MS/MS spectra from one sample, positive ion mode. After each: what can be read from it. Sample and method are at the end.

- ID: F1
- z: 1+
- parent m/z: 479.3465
170.1167/52[C9H16NO2+] 184.1322/60[C10H18NO2+] 210.1478/57[C12H20NO2+]
429.3093/385[C26H41N2O3+] 447.3197/1000[C26H43N2O4+] 479.3461/956[C27H47N2O5+ (precursor)]
Result: C27H47N2O5+; most likely C27H46N2O5 as [M+H]+. No structure assigned. RT = 346 s

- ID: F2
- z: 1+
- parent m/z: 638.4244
140.1063/1000[C8H14NO+] 166.1216/60[C10H16NO+] 606.3972/334[C34H56NO8+]
620.4126/53[C35H58NO8+] 638.4249/607[C35H60NO9+ (precursor)]
Result: C35H60NO9+ fits the precursor and fragments; [M+H]+ of C35H59NO9. Structure not assigned. RT = 358 s

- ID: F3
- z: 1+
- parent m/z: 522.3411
56.0368/13 58.0380/53 110.0959/177[C7H12N+]
111.0991/11 416.3147/46[C26H42NO3+] 417.3180/13
434.3250/249[C26H44NO4+] 435.3283/68 486.3200/34[C29H44NO5+]
504.3303/256[C29H46NO6+] 505.3337/82 522.3405/1000[C29H48NO7+ (precursor)]
Result: Tentative composition C29H48NO7+. RT = 361 s

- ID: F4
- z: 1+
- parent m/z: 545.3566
114.0903/21[C6H12NO+] 133.0637/18[C9H9O+] 133.1000/12[C10H13+]
150.0906/38[C9H12NO+] 168.1007/23[C9H14NO2+] 168.1365/14[C10H18NO+]
178.1209/19[C11H16NO+] 192.0993/12 196.1324/36[C11H18NO2+]
214.1422/13[C11H20NO3+] 236.1630/15[C14H22NO2+] 250.1784/14[C15H24NO2+]
268.1900/25[C15H26NO3+] 300.2305/22[C20H30NO+] 318.2417/39[C20H32NO2+]
336.2518/61[C20H34NO3+] 450.2973/34[C29H40NO3+] 468.3085/55[C29H42NO4+]
486.3169/31[C29H44NO5+] 509.3355/46[C31H45N2O4+] 527.3449/233[C31H47N2O5+]
545.3572/1000[C31H49N2O6+ (precursor)]
Result: The ion is C31H49N2O6+. RT = 363 s

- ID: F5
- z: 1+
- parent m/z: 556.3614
119.0266/7 148.1115/175[C10H14N+] 150.1271/122[C10H16N+]
164.1062/16[C10H14NO+] 166.1213/7[C10H16NO+] 290.2096/18[C18H28NO2+]
408.2517/101[C26H34NO3+] 428.2801/10 450.2940/7
538.1817/12 538.3503/29[C33H48NO5+] 556.3630/1000[C33H50NO6+ (precursor)]
Result: Precursor ion composition C33H50NO6+; no structure assigned. RT = 368 s

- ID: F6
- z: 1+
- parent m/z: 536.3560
110.0959/341[C7H12N+] 111.0991/36 430.3300/60[C27H44NO3+]
431.3335/34[C24H47O6+] 448.3406/234[C27H46NO4+] 449.3438/136
450.3468/19 500.3349/42[C30H46NO5+] 501.3378/30
518.3456/260[C30H48NO6+] 519.3491/178 520.3523/28
536.3563/1000[C30H50NO7+ (precursor)]
Result: Tentative composition C30H50NO7+. RT = 381 s

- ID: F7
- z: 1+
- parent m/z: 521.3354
53.0385/51[C4H5+] 477.3453/1000[C31H45N2O2+] 521.3300/248[C32H45N2O4+ (precursor)]
Result: The ion is C32H45N2O4+. RT = 384 s

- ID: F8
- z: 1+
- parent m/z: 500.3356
170.1170/57[C9H16NO2+] 464.3143/251[C30H42NO3+] 482.3242/567[C30H44NO4+]
500.3371/1000[C30H46NO5+ (precursor)]
Result: The ion is C30H46NO5+. RT = 389 s

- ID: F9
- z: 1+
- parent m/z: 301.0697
199.0741/10[C13H11O2+] 199.1100/11 213.0896/10[C14H13O2+]
213.1258/18 223.1106/10 227.1039/21
227.1420/17 241.0853/26 241.1208/50
241.1568/19 243.1364/11 255.1367/26
255.1736/10 259.1282/14 269.1162/13
269.1525/15 273.1242/9 273.1446/14
283.1303/17 283.1686/27 286.0460/180[C15H10O6+•]
301.0687/1000[C16H13O6+ (precursor)]
Result: The ion is C16H13O6+. Class: Flavonoids. RT = 392 s

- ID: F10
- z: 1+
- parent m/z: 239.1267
105.0329/436[C7H5O+] 151.0750/223[C9H11O2+] 151.1109/218[C10H15O+]
161.0955/333[C11H13O+] 163.0747/809[C10H11O2+] 165.0906/329[C10H13O2+]
179.0699/681[C10H11O3+] 179.1060/1000[C11H15O2+] 181.0851/232[C10H13O3+]
183.1163/220 193.1224/223 197.0804/299[C10H13O4+]
197.0962/330 197.1168/389[C11H17O3+] 197.1325/248
207.0642/218 207.1010/793[C12H15O3+] 211.0730/268
211.1111/689 211.1477/315 221.1170/384[C13H17O3+]
239.1263/723[C13H19O4+ (precursor)]
Result: C13H19O4+; most likely C13H18O4 as [M+H]+. No structure assigned. RT = 403 s

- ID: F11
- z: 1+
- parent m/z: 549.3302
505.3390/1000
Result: No confident match or formula. RT = 406 s

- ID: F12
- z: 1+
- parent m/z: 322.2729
69.0694/258[C5H9+] 101.0590/166[C5H9O2+] 116.0700/67[C5H10NO2+]
118.0856/385[C5H12NO2+] 130.0856/349[C6H12NO2+] 166.1583/66[C11H20N+]
184.1324/438[C10H18NO2+] 185.1357/66 186.1480/486[C10H20NO2+]
187.1513/67 198.1479/219[C11H20NO2+] 252.1948/478[C15H26NO2+]
253.1980/110 254.2103/1000[C15H28NO2+] 255.2137/216
322.2726/829[C20H36NO2+ (precursor)]
Result: The ion is C20H36NO2+. RT = 408 s

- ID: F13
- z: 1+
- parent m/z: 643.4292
99.9695/14 246.2205/284[C17H28N+] 290.1743/19[C17H24NO3+]
525.4037/120[C33H53N2O3+] 543.4125/203[C33H55N2O4+] 567.4078/51
593.3943/46 611.4041/135[C36H55N2O6+] 625.4182/329[C37H57N2O6+]
643.4308/1000[C37H59N2O7+ (precursor)]
Result: Level 4: C37H59N2O7+. RT = 409 s

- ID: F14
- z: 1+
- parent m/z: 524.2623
394.2357/83[C25H32NO3+] 420.2513/256[C27H34NO3+] 436.2462/321[C27H34NO4+]
464.2411/75[C28H34NO5+] 524.2615/1000[C30H38NO7+ (precursor)]
Result: Tentative composition C30H38NO7+. RT = 413 s

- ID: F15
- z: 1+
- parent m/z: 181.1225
95.0849/9[C7H11+] 107.0850/15[C8H11+] 121.0642/8
121.1007/16[C9H13+] 123.0799/6[C8H11O+] 125.0592/7[C7H9O2+]
135.1163/50[C10H15+] 139.0748/15[C8H11O2+] 145.1006/9[C11H13+]
163.1112/63[C11H15O+] 181.1215/1000[C11H17O2+ (precursor)]
Result: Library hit: Dihydroactinidiolide; C11H16O2; [M+H]+; CC1(C)CCCC2(C)OC(=O)C=C12. Belongs to Organoheterocyclic compounds / Benzofurans. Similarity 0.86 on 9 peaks. RT = 421 s

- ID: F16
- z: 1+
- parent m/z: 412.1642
107.0486/136[C7H7O+ hydroxybenzyl] 261.1013/45[C17H13N2O+] 278.1278/613[C17H16N3O+]
288.1121/98[C18H14N3O+] 394.1530/37[C25H20N3O2+] 412.1642/1000[C25H22N3O3+ (precursor)]
Result: Level 2: Coelenteramide | C25H21N3O3 | [M+H]+ | O=C(Cc1ccc(O)cc1)Nc1ncc(-c2ccc(O)cc2)nc1Cc1ccccc1. Belongs to Benzene and substituted derivatives. RT = 421 s

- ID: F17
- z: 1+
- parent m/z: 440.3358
95.0848/26[C7H11+] 102.0545/32[C4H8NO2+] 107.0845/30[C8H11+]
109.1003/39[C8H13+] 135.0798/24[C9H11O+] 137.0956/99[C9H13O+]
155.1062/30[C9H15O2+] 163.1109/21[C11H15O+] 184.1324/42[C10H18NO2+]
268.2271/57 280.2253/28[C17H30NO2+] 306.2412/36[C19H32NO2+]
330.2782/49[C22H36NO+] 348.2886/112[C22H38NO2+] 366.1293/27
366.2988/122[C22H40NO3+] 372.2880/84[C24H38NO2+] 380.2439/64
390.2972/26[C24H40NO3+] 404.3154/41 422.3248/166[C25H44NO4+]
440.3352/1000[C25H46NO5+ (precursor)]
Result: The ion is C25H46NO5+. RT = 430 s

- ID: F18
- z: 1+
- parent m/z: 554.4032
156.1012/136[C8H14NO2+] 238.1791/53[C14H24NO2+] 240.1576/24[C13H22NO3+]
266.2102/34[C16H28NO2+] 284.2209/73[C16H30NO3+] 294.2052/64[C17H28NO3+]
312.2155/359[C17H30NO4+] 313.2187/58 324.2517/29[C19H34NO3+]
444.3452/67[C28H46NO3+] 445.3482/24 462.3554/100[C28H48NO4+]
463.3595/36 480.3661/130[C28H50NO5+] 481.3701/44
500.3713/65[C31H50NO4+] 501.3754/29 518.3813/308[C31H52NO5+]
519.3847/118 536.3918/502[C31H54NO6+] 537.3952/191
554.4025/1000[C31H56NO7+ (precursor)]
Result: C31H56NO7+; most likely C31H55NO7 as [M+H]+. No structure assigned. RT = 433 s

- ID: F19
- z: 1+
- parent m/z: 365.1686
146.9812/436[C2H5NaO4P+] 164.9915/91[C2H7NaO5P+] 217.1216/87
227.1059/81 241.1213/82 245.1159/124
245.1520/85 247.0694/337[C8H17NaO5P+] 255.1375/91
259.1311/106 265.0802/1000[C8H19NaO6P+] 273.1463/106
287.1262/103 287.1632/134 305.1382/158
305.1758/84 315.1587/83 321.1408/112[C12H27NaO6P+]
327.1767/179 333.1337/119 333.1667/112
347.1852/136
Result: C14H31NaO7P+; most likely C14H31O7P as [M+Na]+. No structure assigned. Class: Organic phosphoric acids and derivatives. This ion alone may not settle the call. RT = 438 s

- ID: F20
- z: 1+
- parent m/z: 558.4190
57.0332/44[C3H5O+] 59.0487/662[C3H7O+] 99.0796/69[C6H11O+]
101.0950/45[C6H13O+] 115.0743/80[C6H11O2+] 117.0905/1000[C6H13O2+]
135.1007/45[C6H15O3+] 158.1165/45[C8H16NO2+] 175.1324/263[C9H19O3+]
233.1746/88
Result: [M+NH4]+ of C27H56O10: PPG (9), CC(O)COC(C)COC(C)COC(C)COC(C)COC(C)COC(C)COC(C)COC(C)CO. Class: Organooxygen compounds. RT = 452 s.
Structure candidates for C27H56O10 [M+NH4]+, most likely first: PPG (9), CC(O)COC(C)COC(C)COC(C)COC(C)COC(C)COC(C)COC(C)COC(C)CO: 94% | not listed: 6%

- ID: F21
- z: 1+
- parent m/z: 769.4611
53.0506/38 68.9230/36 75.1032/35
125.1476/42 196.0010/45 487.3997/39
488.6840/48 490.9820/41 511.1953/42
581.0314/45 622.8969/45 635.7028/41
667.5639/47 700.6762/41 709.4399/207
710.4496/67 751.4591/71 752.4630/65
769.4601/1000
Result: Unknown. RT = 459 s

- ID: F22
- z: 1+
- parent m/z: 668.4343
238.1785/30[C14H24NO2+] 312.2146/33[C17H30NO4+] 444.3431/35[C28H46NO3+]
500.3707/66[C31H50NO4+] 518.3804/265[C31H52NO5+] 519.3871/62[C28H55O8+]
536.3917/728[C31H54NO6+] 537.3951/158 540.3398/33
668.4342/1000[C36H62NO10+ (precursor)]
Result: Formula only (level 4): C36H61NO10, [M+H]+. RT = 467 s

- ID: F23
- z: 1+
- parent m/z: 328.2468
135.1163/48[C10H15+] 140.1064/286[C8H14NO+] 141.0904/67
158.1168/1000[C8H16NO2+] 159.1203/86 176.1273/823[C8H18NO3+]
177.1309/60 310.2364/125[C18H32NO3+] 328.2468/204[C18H34NO4+ (precursor)]
Result: C18H33NO4, [M+H]+, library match (level 2). SMILES CC(C)CC1NC(=O)CCCCCCCC(C)OC(=O)CC1O. RT = 473 s

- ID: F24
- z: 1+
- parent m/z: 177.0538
149.0226/1000[C8H5O3+]
Result: The ion is C10H9O3+. Possibly formed in the source. RT = 474 s

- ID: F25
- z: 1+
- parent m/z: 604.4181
128.0698/136[C6H10NO2+] 504.3276/93[C29H46NO6+] 554.3812/126[C34H52NO5+]
572.3910/1000[C34H54NO6+] 604.4210/432[C35H58NO7+ (precursor)]
Result: The ion is C35H58NO7+. RT = 493 s

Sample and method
MS platform: Q Exactive
Run type: standard
Project: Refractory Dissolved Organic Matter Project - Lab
